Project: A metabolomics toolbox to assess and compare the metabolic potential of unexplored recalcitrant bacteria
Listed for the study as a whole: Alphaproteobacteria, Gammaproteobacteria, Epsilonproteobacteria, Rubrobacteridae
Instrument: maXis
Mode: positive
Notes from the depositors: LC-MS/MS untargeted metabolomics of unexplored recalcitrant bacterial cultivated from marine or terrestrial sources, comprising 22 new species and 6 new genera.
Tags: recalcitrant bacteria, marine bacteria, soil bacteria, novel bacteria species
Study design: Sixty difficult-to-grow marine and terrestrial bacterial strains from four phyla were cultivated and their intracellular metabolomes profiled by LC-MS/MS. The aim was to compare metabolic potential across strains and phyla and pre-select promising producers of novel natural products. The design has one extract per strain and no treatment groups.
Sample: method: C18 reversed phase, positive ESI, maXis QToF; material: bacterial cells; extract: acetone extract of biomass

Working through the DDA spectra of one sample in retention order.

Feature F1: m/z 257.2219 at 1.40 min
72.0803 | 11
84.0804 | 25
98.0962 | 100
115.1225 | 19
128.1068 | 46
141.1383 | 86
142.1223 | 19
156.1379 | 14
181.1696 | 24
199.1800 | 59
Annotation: Ion C14H29N2O2+, likely [M+H]+ of C14H28N2O2; structure open. Estimated probability 0.91.
Fragment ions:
199.1800 C11H23N2O+
181.1696 C11H21N2+
156.1379 C9H18NO+
142.1223 C8H16NO+
141.1383 C8H17N2+
128.1068 C7H14NO+
115.1225 C6H15N2+
98.0962 C6H12N+
84.0804 C5H10N+
72.0803 C4H10N+
Structure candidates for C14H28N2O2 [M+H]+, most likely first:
CC(=O)CC(C)NCCCCNC(C)CC(C)=O (in silico) 0.21
other 0.79

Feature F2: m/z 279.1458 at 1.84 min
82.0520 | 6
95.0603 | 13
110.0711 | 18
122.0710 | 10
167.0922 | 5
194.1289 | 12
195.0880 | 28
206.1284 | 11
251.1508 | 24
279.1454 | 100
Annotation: Ion C13H19N4O3+, likely [M+H]+ of C13H18N4O3; structure open. Estimated probability 0.77.
Fragment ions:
279.1454 precursor
251.1508 C12H19N4O2+
206.1284 C11H16N3O+
195.0880 C8H11N4O2+
194.1289 C10H16N3O+
167.0922 C7H11N4O+
122.0710 C6H8N3+
110.0711 C5H8N3+
95.0603 C5H7N2+

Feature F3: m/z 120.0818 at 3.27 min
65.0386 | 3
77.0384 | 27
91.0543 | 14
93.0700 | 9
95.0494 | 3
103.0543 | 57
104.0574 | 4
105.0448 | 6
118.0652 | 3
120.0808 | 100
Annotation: Composition C8H10N+; not identified further. Possibly formed in the source. Estimated probability 1.00.
Fragment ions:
120.0808 precursor
103.0543 C8H7+
93.0700 C7H9+
91.0543 C7H7+
77.0384 C6H5+
65.0386 C5H5+

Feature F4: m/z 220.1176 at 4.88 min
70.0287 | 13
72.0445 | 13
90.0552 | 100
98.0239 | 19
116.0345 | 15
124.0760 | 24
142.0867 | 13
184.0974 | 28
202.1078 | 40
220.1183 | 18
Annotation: Neutral formula C9H17NO5 ([M+H]+); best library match pantothenic acid, SMILES CC(C)(CO)C(O)C(=O)NCCC(=O)O.
Fragment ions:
220.1183 precursor
202.1078 C9H16NO4+
184.0974 C9H14NO3+
142.0867 C7H12NO2+
124.0760 C7H10NO+
116.0345 C4H6NO3+ (piece *C(=O)NCCC(=O)O)
98.0239 C4H4NO2+
90.0552 C3H8NO2+
72.0445 C3H6NO+
70.0287 C3H4NO+

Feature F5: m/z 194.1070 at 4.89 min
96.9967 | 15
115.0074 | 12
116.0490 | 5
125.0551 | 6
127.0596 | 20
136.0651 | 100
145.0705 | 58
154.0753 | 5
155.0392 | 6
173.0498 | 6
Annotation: No annotation.

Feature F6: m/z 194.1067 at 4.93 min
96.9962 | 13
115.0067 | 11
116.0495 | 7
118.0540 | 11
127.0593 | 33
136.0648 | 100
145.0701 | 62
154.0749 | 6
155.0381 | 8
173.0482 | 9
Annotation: No confident match or formula.

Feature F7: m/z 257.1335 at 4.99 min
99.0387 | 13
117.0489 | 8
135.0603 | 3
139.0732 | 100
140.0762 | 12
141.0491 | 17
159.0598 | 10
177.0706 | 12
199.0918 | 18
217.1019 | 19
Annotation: Not annotated.

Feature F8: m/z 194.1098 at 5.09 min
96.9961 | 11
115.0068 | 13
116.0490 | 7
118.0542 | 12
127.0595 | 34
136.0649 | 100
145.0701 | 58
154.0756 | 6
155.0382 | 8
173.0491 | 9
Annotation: Not annotated.

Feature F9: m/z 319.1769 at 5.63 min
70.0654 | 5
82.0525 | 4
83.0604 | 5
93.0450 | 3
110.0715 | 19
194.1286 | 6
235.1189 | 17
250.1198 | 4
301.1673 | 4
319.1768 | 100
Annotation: Best formula C16H22N4O3 as [M+H]+; not identified further.
Fragment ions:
319.1768 precursor
301.1673 C16H21N4O2+
250.1198 C12H16N3O3+
235.1189 C11H15N4O2+
194.1286 C10H16N3O+
110.0715 C5H8N3+
93.0450 C5H5N2+
83.0604 C4H7N2+
70.0654 C4H8N+

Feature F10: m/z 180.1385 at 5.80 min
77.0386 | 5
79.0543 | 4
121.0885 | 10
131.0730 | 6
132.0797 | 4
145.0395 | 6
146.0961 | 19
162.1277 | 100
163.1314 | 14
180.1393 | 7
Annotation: Composition C11H18NO+; not identified further. Estimated probability 1.00.
Fragment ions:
180.1393 precursor
162.1277 C11H16N+
146.0961 C10H12N+
121.0885 C8H11N+•
77.0386 C6H5+

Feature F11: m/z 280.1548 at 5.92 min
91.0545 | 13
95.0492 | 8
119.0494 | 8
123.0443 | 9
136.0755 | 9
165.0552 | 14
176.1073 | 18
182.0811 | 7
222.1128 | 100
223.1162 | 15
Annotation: Composition C15H22NO4+; not identified further. Estimated probability 0.98.
Fragment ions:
222.1128 C12H16NO3+
182.0811 C9H12NO3+
176.1073 C11H14NO+
165.0552 C9H9O3+
136.0755 C8H10NO+
123.0443 C7H7O2+
119.0494 C8H7O+
95.0492 C6H7O+
91.0545 C7H7+

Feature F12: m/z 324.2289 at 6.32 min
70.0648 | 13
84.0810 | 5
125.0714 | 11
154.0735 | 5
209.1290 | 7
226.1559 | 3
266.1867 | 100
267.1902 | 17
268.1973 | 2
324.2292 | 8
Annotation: Ion formula probably C17H30N3O3+. Estimated probability 0.75.
Fragment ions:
324.2292 precursor
266.1867 C14H24N3O2+
209.1290 C11H17N2O2+
125.0714 C6H9N2O+
84.0810 C5H10N+
70.0648 C4H8N+

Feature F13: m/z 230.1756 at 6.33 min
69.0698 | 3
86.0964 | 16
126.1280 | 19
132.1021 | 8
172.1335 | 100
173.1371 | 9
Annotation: Ion C12H24NO3+, likely [M+H]+ of C12H23NO3; structure open. Likely class: Carboxylic acids and derivatives. Estimated probability 0.95.
Fragment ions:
172.1335 C9H18NO2+
132.1021 C6H14NO2+
126.1280 C8H16N+
86.0964 C5H12N+
Structure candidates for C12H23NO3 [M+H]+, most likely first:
4-methyl-2-[(2-methyl-4-oxopentan-2-yl)amino]pentanoic acid, CC(=O)CC(C)(C)NC(CC(C)C)C(=O)O 0.08
CCC(C)C(NC(C)(C)CC(C)=O)C(=O)O (in silico) 0.05
other 0.87

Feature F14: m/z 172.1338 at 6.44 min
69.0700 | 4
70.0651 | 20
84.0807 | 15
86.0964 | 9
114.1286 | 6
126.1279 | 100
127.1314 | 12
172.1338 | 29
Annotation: Composition C9H18NO2+; not identified further. Estimated probability 1.00.
Fragment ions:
172.1338 precursor
126.1279 C8H16N+
114.1286 C7H16N+
86.0964 C5H12N+
84.0807 C5H10N+
70.0651 C4H8N+
69.0700 C5H9+

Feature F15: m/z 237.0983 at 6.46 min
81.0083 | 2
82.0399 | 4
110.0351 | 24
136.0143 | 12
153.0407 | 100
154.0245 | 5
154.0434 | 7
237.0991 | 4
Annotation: Ion C10H13N4O3+, likely [M+H]+ of C10H12N4O3; structure open. Likely class: Imidazopyrimidines. Estimated probability 0.98.
Fragment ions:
237.0991 precursor
154.0245 C5H4N3O3+
153.0407 C5H5N4O2+
110.0351 C4H4N3O+

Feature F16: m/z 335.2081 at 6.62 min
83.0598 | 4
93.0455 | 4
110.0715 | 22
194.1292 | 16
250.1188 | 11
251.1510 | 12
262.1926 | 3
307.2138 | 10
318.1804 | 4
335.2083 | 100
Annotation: C17H27N4O3+ fits the precursor and fragments; [M+H]+ of C17H26N4O3. Structure not assigned.
Fragment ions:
335.2083 precursor
318.1804 C17H24N3O3+
307.2138 C16H27N4O2+
262.1926 C15H24N3O+
251.1510 C12H19N4O2+
250.1188 C12H16N3O3+
194.1292 C10H16N3O+
110.0715 C5H8N3+
93.0455 C5H5N2+
83.0598 C4H7N2+

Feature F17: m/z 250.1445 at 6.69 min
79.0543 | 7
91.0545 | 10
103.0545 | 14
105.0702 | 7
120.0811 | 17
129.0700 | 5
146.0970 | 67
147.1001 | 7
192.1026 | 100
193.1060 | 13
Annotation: Composition C14H20NO3+; not identified further. Estimated probability 1.00.
Fragment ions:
192.1026 C11H14NO2+
146.0970 C10H12N+
129.0700 C10H9+
120.0811 C8H10N+
105.0702 C8H9+
103.0545 C8H7+
91.0545 C7H7+
79.0543 C6H7+

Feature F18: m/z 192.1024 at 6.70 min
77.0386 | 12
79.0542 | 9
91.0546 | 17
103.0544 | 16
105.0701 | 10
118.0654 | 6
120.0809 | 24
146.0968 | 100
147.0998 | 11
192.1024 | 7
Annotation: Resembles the [M+H]+ spectrum of 2-Hydroxy-N-phenylpropanamide (CC(O)C(=O)Nc1ccccc1, m/z 166.0863); the precursor differs by +C2H2. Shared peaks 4, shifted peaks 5. Ion C11H14NO2+, neutral C11H13NO2. The formula is firmer than the structure. May be an in-source fragment of F17.
Fragment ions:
192.1024 precursor
146.0968 C10H12N+
120.0809 C8H10N+
118.0654 C8H8N+
105.0701 C8H9+
103.0544 C8H7+
91.0546 C7H7+
79.0542 C6H7+
77.0386 C6H5+

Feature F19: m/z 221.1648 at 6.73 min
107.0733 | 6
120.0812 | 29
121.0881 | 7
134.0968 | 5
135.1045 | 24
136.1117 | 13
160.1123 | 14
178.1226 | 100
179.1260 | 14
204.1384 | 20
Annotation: Ion C13H21N2O+, likely [M+H]+ of C13H20N2O; structure open. Estimated probability 0.94.
Fragment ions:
204.1384 C13H18NO+
178.1226 C11H16NO+
160.1123 C11H14N+
136.1117 C9H14N+
135.1045 C9H13N+•
134.0968 C9H12N+
120.0812 C8H10N+

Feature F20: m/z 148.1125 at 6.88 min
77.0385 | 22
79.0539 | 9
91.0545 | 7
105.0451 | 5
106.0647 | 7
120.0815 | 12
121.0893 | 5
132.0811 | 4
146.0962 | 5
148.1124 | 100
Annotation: Composition C10H14N+; not identified further. Estimated probability 1.00.
Fragment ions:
148.1124 precursor
132.0811 C9H10N+
121.0893 C8H11N+•
120.0815 C8H10N+
106.0647 C7H8N+
91.0545 C7H7+
79.0539 C6H7+
77.0385 C6H5+
Structure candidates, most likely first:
1-ethyl-1-phenylaziridin-1-ium, CC[N+]1(c2ccccc2)CC1 as [M]+ 0.07
2-Methyltetrahydroquinoline, CC1CCc2ccccc2N1 as [M+H]+ 0.06
other 0.87

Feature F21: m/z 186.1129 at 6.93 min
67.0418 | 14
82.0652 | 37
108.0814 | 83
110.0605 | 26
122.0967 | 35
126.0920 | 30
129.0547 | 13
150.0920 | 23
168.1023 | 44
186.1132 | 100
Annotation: Composition C9H16NO3+; not identified further. Estimated probability 1.00.
Fragment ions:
186.1132 precursor
168.1023 C9H14NO2+
150.0920 C9H12NO+
129.0547 C6H9O3+
126.0920 C7H12NO+
122.0967 C8H12N+
110.0605 C6H8NO+
108.0814 C7H10N+
82.0652 C5H8N+

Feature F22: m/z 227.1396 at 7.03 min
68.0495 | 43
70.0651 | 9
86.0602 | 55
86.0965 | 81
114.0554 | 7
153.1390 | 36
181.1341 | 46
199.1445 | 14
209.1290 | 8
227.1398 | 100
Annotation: Ion C11H19N2O3+, likely [M+H]+ of C11H18N2O3; structure open. Likely class: Carboxylic acids and derivatives. Estimated probability 0.95.
Fragment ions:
227.1398 precursor
209.1290 C11H17N2O2+
199.1445 C10H19N2O2+
181.1341 C10H17N2O+
153.1390 C9H17N2+
114.0554 C5H8NO2+
86.0965 C5H12N+
86.0602 C4H8NO+
70.0651 C4H8N+
68.0495 C4H6N+
Structure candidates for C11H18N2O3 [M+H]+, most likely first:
CC(C)CC1NC(=O)C2C(O)CCN2C1=O 0.27
cyclo(L-Leu-L-4-Hyp), CC(C)CC1NC(=O)C2CC(O)CN2C1=O 0.12
cyclo(2-Hydroxy-Pro-Leu), CC(C)CC1NC(=O)C2(O)CCCN2C1=O 0.09
CCC(C)C1NC(=O)C2C(O)CCN2C1=O 0.06
CC(C)CC1N=C(O)C2CCC(O)N2C1=O 0.06
other 0.40

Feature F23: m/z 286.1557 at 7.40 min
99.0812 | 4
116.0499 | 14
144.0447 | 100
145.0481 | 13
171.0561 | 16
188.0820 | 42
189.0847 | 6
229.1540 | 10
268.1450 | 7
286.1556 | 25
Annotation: Ion formula probably C16H20N3O2+. Estimated probability 0.70.
Fragment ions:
286.1556 precursor
268.1450 C16H18N3O+
188.0820 C10H10N3O+
171.0561 C10H7N2O+
144.0447 C9H6NO+
116.0499 C8H6N+
99.0812 C6H11O+

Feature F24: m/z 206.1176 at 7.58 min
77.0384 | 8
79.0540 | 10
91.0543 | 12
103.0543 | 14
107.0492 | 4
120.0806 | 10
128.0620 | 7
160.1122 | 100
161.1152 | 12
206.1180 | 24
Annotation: Composition C12H16NO2+; not identified further. Estimated probability 1.00.
Fragment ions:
206.1180 precursor
160.1122 C11H14N+
120.0806 C8H10N+
107.0492 C7H7O+
103.0543 C8H7+
91.0543 C7H7+
79.0540 C6H7+
77.0384 C6H5+

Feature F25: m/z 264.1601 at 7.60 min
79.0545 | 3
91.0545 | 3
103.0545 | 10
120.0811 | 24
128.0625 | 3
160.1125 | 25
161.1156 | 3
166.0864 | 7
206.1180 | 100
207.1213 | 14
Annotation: Ion C15H22NO3+, likely [M+H]+ of C15H21NO3; structure open. Estimated probability 0.99.
Fragment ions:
206.1180 C12H16NO2+
166.0864 C9H12NO2+
160.1125 C11H14N+
120.0811 C8H10N+
103.0545 C8H7+
Structure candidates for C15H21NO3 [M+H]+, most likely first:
CC(=O)CC(C)(C)NC(Cc1ccccc1)C(=O)O (in silico) 0.11
other 0.89

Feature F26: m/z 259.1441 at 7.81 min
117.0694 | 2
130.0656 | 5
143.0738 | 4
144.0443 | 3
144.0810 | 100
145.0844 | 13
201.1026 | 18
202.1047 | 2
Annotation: Ion C15H19N2O2+, likely [M+H]+ of C15H18N2O2; structure open. Estimated probability 0.97.
Fragment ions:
201.1026 C12H13N2O+
144.0810 C10H10N+
130.0656 C9H8N+

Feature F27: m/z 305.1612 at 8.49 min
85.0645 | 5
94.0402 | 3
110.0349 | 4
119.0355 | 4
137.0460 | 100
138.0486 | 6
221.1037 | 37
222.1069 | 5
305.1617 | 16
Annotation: Ion C15H21N4O3+, likely [M+H]+ of C15H20N4O3; structure open. Estimated probability 0.96.
Fragment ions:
305.1617 precursor
221.1037 C10H13N4O2+
137.0460 C5H5N4O+
110.0349 C4H4N3O+
85.0645 C5H9O+

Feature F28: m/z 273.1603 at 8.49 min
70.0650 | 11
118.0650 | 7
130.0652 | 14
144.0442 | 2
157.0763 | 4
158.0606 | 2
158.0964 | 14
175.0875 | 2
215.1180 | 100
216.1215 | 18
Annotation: Formula C16H20N2O2 ([M+H]+), rings plus double bonds: 8. No structure assigned.
Fragment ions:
215.1180 C13H15N2O+
158.0964 C11H12N+
130.0652 C9H8N+
118.0650 C8H8N+
70.0650 C4H8N+

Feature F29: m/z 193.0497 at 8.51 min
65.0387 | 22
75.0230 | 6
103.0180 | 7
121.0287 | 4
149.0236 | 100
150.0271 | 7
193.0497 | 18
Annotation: Composition C10H9O4+; not identified further. Estimated probability 1.00.
Fragment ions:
193.0497 precursor
149.0236 C8H5O3+
121.0287 C7H5O2+
65.0387 C5H5+

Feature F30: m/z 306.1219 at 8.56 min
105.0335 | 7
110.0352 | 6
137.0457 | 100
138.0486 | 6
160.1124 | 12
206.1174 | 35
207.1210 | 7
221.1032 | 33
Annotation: Unassigned.
